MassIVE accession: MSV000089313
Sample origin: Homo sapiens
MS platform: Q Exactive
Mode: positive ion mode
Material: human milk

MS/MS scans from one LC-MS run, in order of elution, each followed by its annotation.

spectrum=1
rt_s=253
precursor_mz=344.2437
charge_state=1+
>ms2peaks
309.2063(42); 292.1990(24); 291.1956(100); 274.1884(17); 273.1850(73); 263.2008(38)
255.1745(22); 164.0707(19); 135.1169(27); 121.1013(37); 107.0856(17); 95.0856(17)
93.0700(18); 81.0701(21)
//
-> C18H34NO5+; most likely C18H30O5 as [M+NH4]+. No structure assigned. (p = 0.99).
Peak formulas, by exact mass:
  m/z 81.0701 C6H9+
  m/z 93.0700 C7H9+
  m/z 95.0856 C7H11+
  m/z 107.0856 C8H11+
  m/z 121.1013 C9H13+
  m/z 135.1169 C10H15+
  m/z 164.0707 C9H10NO2+
  m/z 255.1745 C18H23O+ (H11NO4 lost)
  m/z 263.2008 C17H27O2+ (CH7NO3 lost)
  m/z 273.1850 C18H25O2+ (H9NO3 lost)
  m/z 291.1956 C18H27O3+ (2 H2O + NH3 lost)
  m/z 309.2063 C18H29O4+ (H2O + NH3 lost)

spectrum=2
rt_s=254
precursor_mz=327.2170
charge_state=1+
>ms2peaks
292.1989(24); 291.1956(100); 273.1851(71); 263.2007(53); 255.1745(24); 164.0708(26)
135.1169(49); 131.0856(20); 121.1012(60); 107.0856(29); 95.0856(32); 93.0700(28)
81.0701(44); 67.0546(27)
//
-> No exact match. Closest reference: a known compound, O=C(O)CCCCCCCCCCC(=O)CCCCC(=O)O ([M+H]+ 315.2166), shifted by +12.0000 (+C). So [M+H]+ of C18H30O5. The scaffold is a hypothesis.
Peak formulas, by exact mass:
  m/z 67.0546 C5H7+
  m/z 81.0701 C6H9+
  m/z 93.0700 C7H9+
  m/z 95.0856 C7H11+
  m/z 107.0856 C8H11+
  m/z 121.1012 C9H13+
  m/z 131.0856 C10H11+
  m/z 135.1169 C10H15+
  m/z 255.1745 C18H23O+ (H8O4 lost)
  m/z 263.2007 C17H27O2+ (CH2O2 + H2O lost)
  m/z 273.1851 C18H25O2+ (3 H2O lost)
  m/z 291.1956 C18H27O3+ (2 H2O lost)

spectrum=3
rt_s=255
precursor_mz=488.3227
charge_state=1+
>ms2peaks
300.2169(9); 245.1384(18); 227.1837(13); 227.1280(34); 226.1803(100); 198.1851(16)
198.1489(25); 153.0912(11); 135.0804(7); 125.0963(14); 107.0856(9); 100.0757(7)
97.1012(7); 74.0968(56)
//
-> Level 4: C25H45NO8 | [M+H]+.
Peak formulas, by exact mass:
  m/z 74.0968 C4H12N+
  m/z 97.1012 C7H13+
  m/z 100.0757 C5H10NO+
  m/z 107.0856 C8H11+
  m/z 125.0963 C8H13O+
  m/z 135.0804 C9H11O+
  m/z 153.0912 C9H13O2+
  m/z 198.1489 C11H20NO2+
  m/z 198.1851 C12H24NO+
  m/z 226.1803 C13H24NO2+
  m/z 227.1280 C12H19O4+
  m/z 245.1384 C12H21O5+
  m/z 300.2169 C16H30NO4+

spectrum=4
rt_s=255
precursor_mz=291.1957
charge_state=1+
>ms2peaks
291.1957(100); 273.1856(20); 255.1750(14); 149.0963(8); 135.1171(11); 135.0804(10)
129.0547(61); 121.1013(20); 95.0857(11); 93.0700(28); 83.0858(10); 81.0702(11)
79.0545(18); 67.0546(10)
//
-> Ion formula C18H27O3+; adduct and structure open. (p = 0.99).
Peak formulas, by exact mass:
  m/z 67.0546 C5H7+
  m/z 79.0545 C6H7+
  m/z 81.0702 C6H9+
  m/z 83.0858 C6H11+
  m/z 93.0700 C7H9+
  m/z 95.0857 C7H11+
  m/z 121.1013 C9H13+
  m/z 129.0547 C6H9O3+
  m/z 135.0804 C9H11O+
  m/z 135.1171 C10H15+
  m/z 149.0963 C10H13O+
  m/z 255.1750 C18H23O+ (2 H2O lost)
  m/z 273.1856 C18H25O2+ (H2O lost)
  m/z 291.1957 C18H27O3+ (precursor)

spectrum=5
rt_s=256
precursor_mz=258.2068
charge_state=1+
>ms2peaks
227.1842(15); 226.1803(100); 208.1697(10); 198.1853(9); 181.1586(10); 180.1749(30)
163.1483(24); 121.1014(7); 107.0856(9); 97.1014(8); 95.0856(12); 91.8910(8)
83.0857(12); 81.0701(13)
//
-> C14H28NO3+; most likely C14H27NO3 as [M+H]+. No structure assigned. (p = 0.96).
Candidates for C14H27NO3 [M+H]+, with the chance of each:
  COC(=O)CCCCCCCCCCCC(N)=O (in silico), p=0.09
  14-amino-14-oxotetradecanoic acid, NC(=O)CCCCCCCCCCCCC(=O)O (in silico), p=0.03
  other, p=0.88
Peak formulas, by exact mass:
  m/z 81.0701 C6H9+
  m/z 83.0857 C6H11+
  m/z 95.0856 C7H11+
  m/z 97.1014 C7H13+
  m/z 107.0856 C8H11+
  m/z 121.1014 C9H13+
  m/z 163.1483 C12H19+ (C2H9NO3 lost)
  m/z 180.1749 C12H22N+ (C2H6O3 lost)
  m/z 181.1586 C12H21O+ (C2H7NO2 lost)
  m/z 198.1853 C12H24NO+ (C2H4O2 lost)
  m/z 208.1697 C13H22NO+ (CH6O2 lost)
  m/z 226.1803 C13H24NO2+ (CH4O lost)
